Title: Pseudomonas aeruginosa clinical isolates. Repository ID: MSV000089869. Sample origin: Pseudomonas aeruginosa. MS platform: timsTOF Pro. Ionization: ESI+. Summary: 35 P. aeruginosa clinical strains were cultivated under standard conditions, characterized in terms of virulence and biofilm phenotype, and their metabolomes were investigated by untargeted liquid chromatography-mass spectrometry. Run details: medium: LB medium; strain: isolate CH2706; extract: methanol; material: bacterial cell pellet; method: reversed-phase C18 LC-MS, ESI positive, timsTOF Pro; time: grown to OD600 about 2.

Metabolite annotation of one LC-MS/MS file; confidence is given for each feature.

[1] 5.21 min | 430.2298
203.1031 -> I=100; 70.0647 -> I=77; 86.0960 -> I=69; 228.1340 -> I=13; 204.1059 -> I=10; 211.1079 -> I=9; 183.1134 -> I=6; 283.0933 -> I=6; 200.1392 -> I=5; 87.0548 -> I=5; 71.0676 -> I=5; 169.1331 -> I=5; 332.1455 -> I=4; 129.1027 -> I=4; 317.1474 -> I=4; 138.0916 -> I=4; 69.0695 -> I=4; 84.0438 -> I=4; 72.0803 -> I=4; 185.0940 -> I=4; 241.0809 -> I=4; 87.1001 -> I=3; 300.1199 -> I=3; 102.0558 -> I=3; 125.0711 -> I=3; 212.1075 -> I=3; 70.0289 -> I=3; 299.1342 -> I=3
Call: Ion C18H32N5O7+, likely [M+H]+ of C18H31N5O7; structure open. Class: Polypeptides.
Fragment ions: 70.0647 C4H8N+; 86.0960 C5H12N+; 87.0548 C3H7N2O+; 129.1027 C6H13N2O+; 138.0916 C8H12NO+; 169.1331 C9H17N2O+; 183.1134 C9H15N2O2+; 200.1392 C9H18N3O2+; 203.1031 C8H15N2O4+; 211.1079 C10H15N2O3+; 228.1340 C10H18N3O3+; 283.0933 C12H15N2O6+ (C6H17N3O lost); 332.1455 C13H22N3O7+ (C5H10N2 lost)
Chance of each structure for C18H31N5O7 [M+H]+: CCC(C)C(N)C(=O)NC(CC(N)=O)C(=O)N1CCCC1C(=O)NC(CO)C(=O)O (in silico): 0.14; not listed: 0.86

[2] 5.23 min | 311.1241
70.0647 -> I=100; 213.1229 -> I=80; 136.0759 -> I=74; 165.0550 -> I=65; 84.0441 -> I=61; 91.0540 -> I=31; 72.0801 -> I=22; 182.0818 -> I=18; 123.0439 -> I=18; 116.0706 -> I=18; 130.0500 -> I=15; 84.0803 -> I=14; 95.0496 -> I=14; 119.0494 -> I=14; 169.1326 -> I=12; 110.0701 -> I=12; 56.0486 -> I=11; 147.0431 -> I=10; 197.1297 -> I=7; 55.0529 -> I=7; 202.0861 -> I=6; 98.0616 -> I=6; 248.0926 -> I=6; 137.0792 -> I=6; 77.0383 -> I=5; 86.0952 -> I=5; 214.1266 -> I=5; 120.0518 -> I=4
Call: Glutamyltyrosine, NC(CCC(=O)NC(Cc1ccc(O)cc1)C(=O)O)C(=O)O; C14H18N2O6, [M+H]+. No standard was run. Class: Carboxylic acids and derivatives.
Fragment ions: 56.0486 C3H6N+; 70.0647 C4H8N+; 72.0801 C4H10N+; 77.0383 C6H5+ phenyl; 84.0441 C4H6NO+; 84.0803 C5H10N+; 91.0540 C7H7+ benzyl/tropylium; 95.0496 C6H7O+; 116.0706 C5H10NO2+ (C9H9NO4 lost); 119.0494 C8H7O+ (C6H12N2O5 lost); 123.0439 C7H7O2+ (C7H12N2O4 lost); 130.0500 C5H8NO3+ (C9H11NO3 lost); 136.0759 C8H10NO+ tyrosine immonium; 165.0550 C9H9O3+ (C5H10N2O3 lost); 182.0818 C9H12NO3+ (C5H7NO3 lost); 202.0861 C12H12NO2+ (C2H7NO4 lost); 213.1229 C10H17N2O3+ (C4H2O3 lost); 248.0926 C13H14NO4+ (CH5NO2 lost)
Chance of each structure for C14H18N2O6 [M+H]+: Glutamyltyrosine, NC(CCC(=O)NC(Cc1ccc(O)cc1)C(=O)O)C(=O)O: 0.92; not listed: 0.08

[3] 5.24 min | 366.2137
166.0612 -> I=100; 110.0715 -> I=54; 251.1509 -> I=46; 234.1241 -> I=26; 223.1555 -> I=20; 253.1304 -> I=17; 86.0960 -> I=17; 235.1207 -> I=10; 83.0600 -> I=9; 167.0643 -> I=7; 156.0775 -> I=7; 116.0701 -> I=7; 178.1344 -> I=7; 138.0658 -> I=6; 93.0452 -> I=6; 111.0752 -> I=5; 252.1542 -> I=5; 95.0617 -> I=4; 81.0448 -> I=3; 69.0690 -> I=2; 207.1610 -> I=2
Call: Ion C17H28N5O4+, likely [M+H]+ of C17H27N5O4; structure open.
Fragment ions: 83.0600 C4H7N2+; 86.0960 C5H12N+; 93.0452 C5H5N2+; 110.0715 C5H8N3+; 116.0701 C5H10NO2+; 138.0658 C6H8N3O+; 156.0775 C6H10N3O2+; 166.0612 C7H8N3O2+; 178.1344 C10H16N3+ (C7H12N2O4 lost); 223.1555 C11H19N4O+ (C6H9NO3 lost); 234.1241 C12H16N3O2+ (C5H12N2O2 lost); 251.1509 C12H19N4O2+ (C5H9NO2 lost); 253.1304 C11H17N4O3+ (C6H11NO lost)
Chance of each structure for C17H27N5O4 [M+H]+: CC(C)CC(N)C(=O)NC(Cc1cnc[nH]1)C(=O)N1CCCC1C(=O)O: 0.47; CCC(C)C(N)C(=O)NC(Cc1cnc[nH]1)C(=O)N1CCCC1C(=O)O: 0.11; not listed: 0.42

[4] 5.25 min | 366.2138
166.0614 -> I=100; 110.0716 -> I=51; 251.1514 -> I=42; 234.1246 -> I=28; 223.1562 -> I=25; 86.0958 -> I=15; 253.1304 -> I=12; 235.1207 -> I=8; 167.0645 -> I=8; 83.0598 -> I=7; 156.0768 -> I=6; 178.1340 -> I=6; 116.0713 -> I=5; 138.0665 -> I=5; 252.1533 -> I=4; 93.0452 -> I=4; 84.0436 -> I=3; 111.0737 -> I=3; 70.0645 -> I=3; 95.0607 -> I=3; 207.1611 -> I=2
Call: Ion C17H28N5O4+, likely [M+H]+ of C17H27N5O4; structure open.
Fragment ions: 83.0598 C4H7N2+; 86.0958 C5H12N+; 93.0452 C5H5N2+; 110.0716 C5H8N3+; 116.0713 C5H10NO2+; 138.0665 C6H8N3O+; 156.0768 C6H10N3O2+; 166.0614 C7H8N3O2+; 178.1340 C10H16N3+ (C7H12N2O4 lost); 223.1562 C11H19N4O+ (C6H9NO3 lost); 234.1246 C12H16N3O2+ (C5H12N2O2 lost); 251.1514 C12H19N4O2+ (C5H9NO2 lost); 253.1304 C11H17N4O3+ (C6H11NO lost)
Chance of each structure for C17H27N5O4 [M+H]+: CC(C)CC(N)C(=O)NC(Cc1cnc[nH]1)C(=O)N1CCCC1C(=O)O: 0.47; CCC(C)C(N)C(=O)NC(Cc1cnc[nH]1)C(=O)N1CCCC1C(=O)O: 0.11; not listed: 0.42

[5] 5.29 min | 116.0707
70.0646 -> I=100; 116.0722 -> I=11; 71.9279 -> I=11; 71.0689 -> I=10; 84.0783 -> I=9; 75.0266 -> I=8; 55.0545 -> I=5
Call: Ion C5H10NO2+, likely [M+H]+ of C5H9NO2; structure open. Class: Carboxylic acids and derivatives.
Fragment ions: 55.0545 C4H7+ (CH3NO2 lost); 70.0646 C4H8N+ (CH2O2 lost)
Chance of each structure: Proline, O=C(O)C1CCCN1 as [M+H]+: 0.30; N-hydroxy-valine, CC(C)C(NO)C(=O)O as [M+H-H2O]+: 0.06; not listed: 0.64

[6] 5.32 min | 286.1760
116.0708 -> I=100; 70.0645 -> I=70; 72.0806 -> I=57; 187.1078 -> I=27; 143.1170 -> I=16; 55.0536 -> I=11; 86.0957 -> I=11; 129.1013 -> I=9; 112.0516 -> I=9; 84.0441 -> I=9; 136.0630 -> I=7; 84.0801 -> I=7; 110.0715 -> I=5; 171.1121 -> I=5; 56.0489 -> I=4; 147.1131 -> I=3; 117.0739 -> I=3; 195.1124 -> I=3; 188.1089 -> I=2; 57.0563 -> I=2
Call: Ion C13H24N3O4+, likely [M+H]+ of C13H23N3O4; structure open.
Fragment ions: 55.0536 C4H7+; 56.0489 C3H6N+; 70.0645 C4H8N+; 72.0806 C4H10N+; 84.0441 C4H6NO+; 84.0801 C5H10N+; 86.0957 C5H12N+; 110.0715 C5H8N3+ (C8H16O4 lost); 112.0516 C4H6N3O+ (C9H18O3 lost); 116.0708 C5H10NO2+ (C8H14N2O2 lost); 171.1121 C8H15N2O2+ (C5H9NO2 lost); 187.1078 C8H15N2O3+ (C5H9NO lost)
Chance of each structure for C13H23N3O4 [M+H]+: Val-Ala-Pro, CC(NC(=O)C(N)C(C)C)C(=O)N1CCCC1C(=O)O: 0.41; not listed: 0.59

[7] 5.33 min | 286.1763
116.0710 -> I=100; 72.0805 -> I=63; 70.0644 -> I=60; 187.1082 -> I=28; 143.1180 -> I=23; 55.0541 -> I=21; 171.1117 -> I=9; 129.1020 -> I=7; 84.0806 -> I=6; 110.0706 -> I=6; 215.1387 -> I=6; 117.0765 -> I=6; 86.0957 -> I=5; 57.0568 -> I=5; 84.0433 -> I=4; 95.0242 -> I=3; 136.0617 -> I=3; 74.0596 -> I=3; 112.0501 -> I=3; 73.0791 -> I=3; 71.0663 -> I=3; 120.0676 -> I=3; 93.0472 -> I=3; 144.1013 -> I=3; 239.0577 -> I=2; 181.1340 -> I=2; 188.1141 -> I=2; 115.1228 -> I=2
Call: Ion C13H24N3O4+, likely [M+H]+ of C13H23N3O4; structure open.
Fragment ions: 55.0541 C4H7+; 70.0644 C4H8N+; 72.0805 C4H10N+; 84.0806 C5H10N+; 86.0957 C5H12N+; 110.0706 C5H8N3+ (C8H16O4 lost); 116.0710 C5H10NO2+ (C8H14N2O2 lost); 129.1020 C6H13N2O+ (C7H11NO3 lost); 143.1180 C7H15N2O+ (C6H9NO3 lost); 187.1082 C8H15N2O3+ (C5H9NO lost); 215.1387 C10H19N2O3+ (C3H5NO lost)
Chance of each structure for C13H23N3O4 [M+H]+: Val-Ala-Pro, CC(NC(=O)C(N)C(C)C)C(=O)N1CCCC1C(=O)O: 0.41; not listed: 0.59

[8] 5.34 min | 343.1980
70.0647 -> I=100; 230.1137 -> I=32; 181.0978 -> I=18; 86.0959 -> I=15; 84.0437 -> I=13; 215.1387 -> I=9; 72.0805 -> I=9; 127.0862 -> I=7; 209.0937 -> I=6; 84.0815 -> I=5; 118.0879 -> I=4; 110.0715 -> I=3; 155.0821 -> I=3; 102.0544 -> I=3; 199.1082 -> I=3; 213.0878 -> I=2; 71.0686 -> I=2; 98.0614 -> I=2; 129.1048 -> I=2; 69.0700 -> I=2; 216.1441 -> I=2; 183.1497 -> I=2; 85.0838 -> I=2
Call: Ion C15H27N4O5+, likely [M+H]+ of C15H26N4O5; structure open.
Fragment ions: 70.0647 C4H8N+; 72.0805 C4H10N+; 84.0437 C4H6NO+; 84.0815 C5H10N+; 86.0959 C5H12N+; 127.0862 C6H11N2O+; 181.0978 C9H13N2O2+ (C6H14N2O3 lost); 215.1387 C10H19N2O3+ (C5H8N2O2 lost); 230.1137 C9H16N3O4+ (C6H11NO lost)

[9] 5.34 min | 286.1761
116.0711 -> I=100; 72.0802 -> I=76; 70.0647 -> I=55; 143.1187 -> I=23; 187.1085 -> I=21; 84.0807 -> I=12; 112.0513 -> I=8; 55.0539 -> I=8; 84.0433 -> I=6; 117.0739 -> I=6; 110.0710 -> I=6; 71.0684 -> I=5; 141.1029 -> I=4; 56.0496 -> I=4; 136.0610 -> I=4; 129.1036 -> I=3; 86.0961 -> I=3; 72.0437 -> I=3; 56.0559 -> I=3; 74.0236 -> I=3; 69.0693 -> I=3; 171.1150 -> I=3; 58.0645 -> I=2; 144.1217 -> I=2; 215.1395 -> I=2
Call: Ion C13H24N3O4+, likely [M+H]+ of C13H23N3O4; structure open.
Fragment ions: 55.0539 C4H7+; 70.0647 C4H8N+; 72.0802 C4H10N+; 84.0807 C5H10N+; 110.0710 C5H8N3+ (C8H16O4 lost); 112.0513 C4H6N3O+ (C9H18O3 lost); 116.0711 C5H10NO2+ (C8H14N2O2 lost); 141.1029 C7H13N2O+ (C6H11NO3 lost); 143.1187 C7H15N2O+ (C6H9NO3 lost); 187.1085 C8H15N2O3+ (C5H9NO lost)
Chance of each structure for C13H23N3O4 [M+H]+: Val-Ala-Pro, CC(NC(=O)C(N)C(C)C)C(=O)N1CCCC1C(=O)O: 0.41; not listed: 0.59

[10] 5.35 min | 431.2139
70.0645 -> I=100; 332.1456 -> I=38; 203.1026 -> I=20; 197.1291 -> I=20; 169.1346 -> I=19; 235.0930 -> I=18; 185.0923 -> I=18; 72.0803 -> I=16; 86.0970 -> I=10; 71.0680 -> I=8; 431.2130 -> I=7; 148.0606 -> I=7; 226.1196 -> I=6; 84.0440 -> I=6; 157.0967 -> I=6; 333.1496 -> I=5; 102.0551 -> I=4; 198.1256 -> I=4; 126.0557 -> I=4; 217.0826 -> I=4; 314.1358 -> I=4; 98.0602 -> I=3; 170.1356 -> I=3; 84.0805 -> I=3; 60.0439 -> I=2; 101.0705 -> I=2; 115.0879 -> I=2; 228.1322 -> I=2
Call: Ion C18H31N4O8+, likely [M+H]+ of C18H30N4O8; structure open. Class: Polypeptides.
Fragment ions: 70.0645 C4H8N+; 72.0803 C4H10N+; 84.0440 C4H6NO+; 86.0970 C5H12N+; 102.0551 C4H8NO2+; 126.0557 C6H8NO2+; 148.0606 C5H10NO4+; 157.0967 C7H13N2O2+; 169.1346 C9H17N2O+; 185.0923 C8H13N2O3+; 197.1291 C10H17N2O2+; 203.1026 C8H15N2O4+; 226.1196 C10H16N3O3+; 235.0930 C8H15N2O6+ (C10H16N2O2 lost); 332.1456 C13H22N3O7+ (C5H9NO lost); 431.2130 C18H31N4O8+ precursor
Chance of each structure for C18H30N4O8 [M+H]+: CC(C)C(N)C(=O)N1CCCC1C(=O)NC(CO)C(=O)NC(CCC(=O)O)C(=O)O (in silico): 0.20; not listed: 0.80

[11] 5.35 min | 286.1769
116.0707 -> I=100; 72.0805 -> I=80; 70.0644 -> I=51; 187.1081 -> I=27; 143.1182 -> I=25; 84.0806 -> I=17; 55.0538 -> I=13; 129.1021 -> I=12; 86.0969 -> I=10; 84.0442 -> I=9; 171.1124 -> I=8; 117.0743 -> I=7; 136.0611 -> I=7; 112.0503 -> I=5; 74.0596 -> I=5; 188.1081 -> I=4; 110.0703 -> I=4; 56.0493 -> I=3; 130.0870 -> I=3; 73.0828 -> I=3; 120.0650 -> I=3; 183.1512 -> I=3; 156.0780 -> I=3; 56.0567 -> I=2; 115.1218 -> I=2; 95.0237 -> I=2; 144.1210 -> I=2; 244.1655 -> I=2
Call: Ion C13H24N3O4+, likely [M+H]+ of C13H23N3O4; structure open.
Fragment ions: 55.0538 C4H7+; 70.0644 C4H8N+; 72.0805 C4H10N+; 74.0596 C3H8NO+; 84.0442 C4H6NO+; 84.0806 C5H10N+; 86.0969 C5H12N+; 112.0503 C4H6N3O+ (C9H18O3 lost); 116.0707 C5H10NO2+ (C8H14N2O2 lost); 129.1021 C6H13N2O+ (C7H11NO3 lost); 136.0611 C4H10NO4+ (C9H14N2 lost); 143.1182 C7H15N2O+ (C6H9NO3 lost); 171.1124 C8H15N2O2+ (C5H9NO2 lost); 187.1081 C8H15N2O3+ (C5H9NO lost); 188.1081 C12H14NO+ (CH10N2O3 lost)
Chance of each structure for C13H23N3O4 [M+H]+: Val-Ala-Pro, CC(NC(=O)C(N)C(C)C)C(=O)N1CCCC1C(=O)O: 0.41; not listed: 0.59

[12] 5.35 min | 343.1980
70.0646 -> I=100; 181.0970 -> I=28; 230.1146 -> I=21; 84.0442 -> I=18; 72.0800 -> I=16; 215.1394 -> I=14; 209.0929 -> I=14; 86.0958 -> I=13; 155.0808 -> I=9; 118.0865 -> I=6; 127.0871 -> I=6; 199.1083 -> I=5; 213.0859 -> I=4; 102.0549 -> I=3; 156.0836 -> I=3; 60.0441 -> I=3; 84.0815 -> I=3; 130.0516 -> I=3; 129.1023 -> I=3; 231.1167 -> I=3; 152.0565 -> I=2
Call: Ion C15H27N4O5+, likely [M+H]+ of C15H26N4O5; structure open.
Fragment ions: 70.0646 C4H8N+; 72.0800 C4H10N+; 84.0442 C4H6NO+; 86.0958 C5H12N+; 118.0865 C5H12NO2+; 127.0871 C6H11N2O+; 155.0808 C7H11N2O2+ (C8H16N2O3 lost); 181.0970 C9H13N2O2+ (C6H14N2O3 lost); 199.1083 C9H15N2O3+ (C6H12N2O2 lost); 209.0929 C10H13N2O3+ (C5H14N2O2 lost); 215.1394 C10H19N2O3+ (C5H8N2O2 lost); 230.1146 C9H16N3O4+ (C6H11NO lost)

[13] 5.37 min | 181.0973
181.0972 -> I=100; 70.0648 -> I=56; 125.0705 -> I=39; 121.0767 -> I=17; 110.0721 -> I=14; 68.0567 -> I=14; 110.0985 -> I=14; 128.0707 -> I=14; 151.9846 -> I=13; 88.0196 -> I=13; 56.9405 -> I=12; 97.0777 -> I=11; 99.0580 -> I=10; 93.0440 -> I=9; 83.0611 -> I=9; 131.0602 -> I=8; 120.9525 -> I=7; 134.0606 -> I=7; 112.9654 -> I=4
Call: Ion formula C9H13N2O2+; adduct and structure open. May be an in-source fragment.
Fragment ions: 70.0648 C4H8N+ (C5H5NO2 lost); 83.0611 C4H7N2+ (C5H6O2 lost); 93.0440 C5H5N2+ (C4H8O2 lost); 121.0767 C7H9N2+ (C2H4O2 lost); 125.0705 C6H9N2O+ (C3H4O lost); 128.0707 C6H10NO2+ (C3H3N lost); 131.0602 C8H7N2+ (CH6O2 lost); 134.0606 C8H8NO+ (CH5NO lost); 181.0972 C9H13N2O2+ precursor

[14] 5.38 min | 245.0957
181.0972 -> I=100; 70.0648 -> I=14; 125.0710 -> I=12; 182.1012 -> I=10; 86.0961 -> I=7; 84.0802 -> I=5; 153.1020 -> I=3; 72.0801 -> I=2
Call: Ion C10H17N2O3S+, likely [M+H]+ of C10H16N2O3S; structure open. Class: Carboxylic acids and derivatives.
Fragment ions: 70.0648 C4H8N+ (C6H9NO3S lost); 84.0802 C5H10N+ (C5H7NO3S lost); 86.0961 C5H12N+ (C5H5NO3S lost); 125.0710 C6H9N2O+ (C4H8O2S lost); 181.0972 C9H13N2O2+ (CH4OS lost)
Chance of each structure for C10H16N2O3S [M+H]+: Cyclo(L-Pro-OMet), C[S+]([O-])CCC1NC(=O)C2CCCN2C1=O: 0.50; not listed: 0.50

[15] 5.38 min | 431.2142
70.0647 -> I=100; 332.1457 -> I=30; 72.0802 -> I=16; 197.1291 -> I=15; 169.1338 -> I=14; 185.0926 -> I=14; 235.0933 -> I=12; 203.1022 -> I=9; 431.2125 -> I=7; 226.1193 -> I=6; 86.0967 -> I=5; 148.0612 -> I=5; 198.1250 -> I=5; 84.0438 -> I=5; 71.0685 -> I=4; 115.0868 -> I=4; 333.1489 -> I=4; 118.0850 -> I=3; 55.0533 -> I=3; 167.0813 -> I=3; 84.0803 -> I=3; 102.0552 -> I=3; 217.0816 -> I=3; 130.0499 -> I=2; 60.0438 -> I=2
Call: Ion C18H31N4O8+, likely [M+H]+ of C18H30N4O8; structure open. Class: Polypeptides.
Fragment ions: 70.0647 C4H8N+; 72.0802 C4H10N+; 84.0438 C4H6NO+; 86.0967 C5H12N+; 115.0868 C5H11N2O+; 148.0612 C5H10NO4+; 169.1338 C9H17N2O+; 185.0926 C8H13N2O3+; 197.1291 C10H17N2O2+; 203.1022 C8H15N2O4+; 226.1193 C10H16N3O3+; 235.0933 C8H15N2O6+ (C10H16N2O2 lost); 332.1457 C13H22N3O7+ (C5H9NO lost); 431.2125 C18H31N4O8+ precursor
Chance of each structure for C18H30N4O8 [M+H]+: CC(C)C(N)C(=O)N1CCCC1C(=O)NC(CO)C(=O)NC(CCC(=O)O)C(=O)O (in silico): 0.20; not listed: 0.80

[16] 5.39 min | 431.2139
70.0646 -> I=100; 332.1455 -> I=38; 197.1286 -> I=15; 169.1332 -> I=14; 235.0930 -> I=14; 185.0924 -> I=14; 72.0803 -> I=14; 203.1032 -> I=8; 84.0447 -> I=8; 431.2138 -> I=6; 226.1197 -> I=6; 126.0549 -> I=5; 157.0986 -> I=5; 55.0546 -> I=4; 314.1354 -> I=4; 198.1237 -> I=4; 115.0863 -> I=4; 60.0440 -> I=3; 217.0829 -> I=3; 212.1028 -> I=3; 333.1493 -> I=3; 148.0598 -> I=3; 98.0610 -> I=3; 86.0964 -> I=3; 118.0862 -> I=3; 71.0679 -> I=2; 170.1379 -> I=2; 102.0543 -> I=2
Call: Ion C18H31N4O8+, likely [M+H]+ of C18H30N4O8; structure open. Class: Polypeptides.
Fragment ions: 55.0546 C4H7+; 70.0646 C4H8N+; 72.0803 C4H10N+; 84.0447 C4H6NO+; 126.0549 C6H8NO2+; 169.1332 C9H17N2O+; 185.0924 C8H13N2O3+; 197.1286 C10H17N2O2+; 203.1032 C8H15N2O4+; 226.1197 C10H16N3O3+; 235.0930 C8H15N2O6+ (C10H16N2O2 lost); 314.1354 C13H20N3O6+ (C5H11NO2 lost); 332.1455 C13H22N3O7+ (C5H9NO lost); 431.2138 C18H31N4O8+ precursor
Chance of each structure for C18H30N4O8 [M+H]+: CC(C)C(N)C(=O)N1CCCC1C(=O)NC(CO)C(=O)NC(CCC(=O)O)C(=O)O (in silico): 0.20; not listed: 0.80

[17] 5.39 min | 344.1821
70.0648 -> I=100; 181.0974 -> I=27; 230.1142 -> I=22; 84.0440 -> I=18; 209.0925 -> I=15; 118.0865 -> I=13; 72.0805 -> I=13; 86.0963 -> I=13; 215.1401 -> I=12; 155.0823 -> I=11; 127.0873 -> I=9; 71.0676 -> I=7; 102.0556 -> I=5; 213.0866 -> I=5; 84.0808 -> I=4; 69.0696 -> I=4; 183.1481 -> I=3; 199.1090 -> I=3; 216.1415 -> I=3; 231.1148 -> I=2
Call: Ion C15H26N3O6+, likely [M+H]+ of C15H25N3O6; structure open.
Fragment ions: 70.0648 C4H8N+; 72.0805 C4H10N+; 84.0440 C4H6NO+; 84.0808 C5H10N+; 86.0963 C5H12N+; 102.0556 C4H8NO2+; 118.0865 C5H12NO2+; 127.0873 C6H11N2O+; 155.0823 C7H11N2O2+ (C8H15NO4 lost); 181.0974 C9H13N2O2+ (C6H13NO4 lost); 209.0925 C10H13N2O3+ (C5H13NO3 lost); 213.0866 C9H13N2O4+ (C6H13NO2 lost); 215.1401 C10H19N2O3+ (C5H7NO3 lost); 230.1142 C9H16N3O4+ (C6H10O2 lost)
Chance of each structure for C15H25N3O6 [M+H]+: Glu-Pro-Val, CC(C)C(NC(=O)C1CCCN1C(=O)C(N)CCC(=O)O)C(=O)O: 0.25; Glu-Val-Pro, CC(C)C(NC(=O)C(N)CCC(=O)O)C(=O)N1CCCC1C(=O)O: 0.12; not listed: 0.63

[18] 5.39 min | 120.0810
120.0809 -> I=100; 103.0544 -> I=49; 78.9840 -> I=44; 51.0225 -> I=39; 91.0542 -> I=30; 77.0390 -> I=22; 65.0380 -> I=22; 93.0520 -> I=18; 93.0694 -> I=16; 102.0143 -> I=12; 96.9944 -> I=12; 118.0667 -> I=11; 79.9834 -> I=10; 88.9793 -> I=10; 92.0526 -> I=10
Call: Ion formula C8H10N+; adduct and structure open. May be an in-source fragment.
Fragment ions: 51.0225 C4H3+ (C4H7N lost); 65.0380 C5H5+ (C3H5N lost); 77.0390 C6H5+ (C2H5N lost); 91.0542 C7H7+ (CH3N lost); 93.0694 C7H9+ (HCN lost); 103.0544 C8H7+ (NH3 lost); 120.0809 C8H10N+ precursor

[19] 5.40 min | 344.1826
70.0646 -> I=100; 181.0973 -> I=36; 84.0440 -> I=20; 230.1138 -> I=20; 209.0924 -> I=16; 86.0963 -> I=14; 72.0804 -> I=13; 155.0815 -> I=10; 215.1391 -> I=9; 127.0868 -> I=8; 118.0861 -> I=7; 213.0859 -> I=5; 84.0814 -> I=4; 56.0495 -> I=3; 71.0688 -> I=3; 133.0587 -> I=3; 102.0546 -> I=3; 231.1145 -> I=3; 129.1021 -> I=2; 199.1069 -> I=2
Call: Ion C15H26N3O6+, likely [M+H]+ of C15H25N3O6; structure open.
Fragment ions: 70.0646 C4H8N+; 72.0804 C4H10N+; 84.0440 C4H6NO+; 86.0963 C5H12N+; 118.0861 C5H12NO2+; 127.0868 C6H11N2O+; 155.0815 C7H11N2O2+ (C8H15NO4 lost); 181.0973 C9H13N2O2+ (C6H13NO4 lost); 209.0924 C10H13N2O3+ (C5H13NO3 lost); 215.1391 C10H19N2O3+ (C5H7NO3 lost); 230.1138 C9H16N3O4+ (C6H10O2 lost)
Chance of each structure for C15H25N3O6 [M+H]+: Glu-Pro-Val, CC(C)C(NC(=O)C1CCCN1C(=O)C(N)CCC(=O)O)C(=O)O: 0.25; Glu-Val-Pro, CC(C)C(NC(=O)C(N)CCC(=O)O)C(=O)N1CCCC1C(=O)O: 0.12; not listed: 0.63

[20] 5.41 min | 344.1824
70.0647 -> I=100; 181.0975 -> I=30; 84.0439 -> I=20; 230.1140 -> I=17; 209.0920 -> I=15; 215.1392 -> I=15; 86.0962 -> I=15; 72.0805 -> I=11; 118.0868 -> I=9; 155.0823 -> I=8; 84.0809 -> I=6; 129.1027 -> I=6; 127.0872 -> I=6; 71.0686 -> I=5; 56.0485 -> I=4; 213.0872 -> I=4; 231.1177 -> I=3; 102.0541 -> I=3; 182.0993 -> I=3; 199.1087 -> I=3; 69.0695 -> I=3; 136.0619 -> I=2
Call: Ion C15H26N3O6+, likely [M+H]+ of C15H25N3O6; structure open.
Fragment ions: 70.0647 C4H8N+; 72.0805 C4H10N+; 84.0439 C4H6NO+; 84.0809 C5H10N+; 86.0962 C5H12N+; 118.0868 C5H12NO2+; 127.0872 C6H11N2O+; 129.1027 C6H13N2O+; 155.0823 C7H11N2O2+ (C8H15NO4 lost); 181.0975 C9H13N2O2+ (C6H13NO4 lost); 209.0920 C10H13N2O3+ (C5H13NO3 lost); 213.0872 C9H13N2O4+ (C6H13NO2 lost); 215.1392 C10H19N2O3+ (C5H7NO3 lost); 230.1140 C9H16N3O4+ (C6H10O2 lost)
Chance of each structure for C15H25N3O6 [M+H]+: Glu-Pro-Val, CC(C)C(NC(=O)C1CCCN1C(=O)C(N)CCC(=O)O)C(=O)O: 0.25; Glu-Val-Pro, CC(C)C(NC(=O)C(N)CCC(=O)O)C(=O)N1CCCC1C(=O)O: 0.12; not listed: 0.63
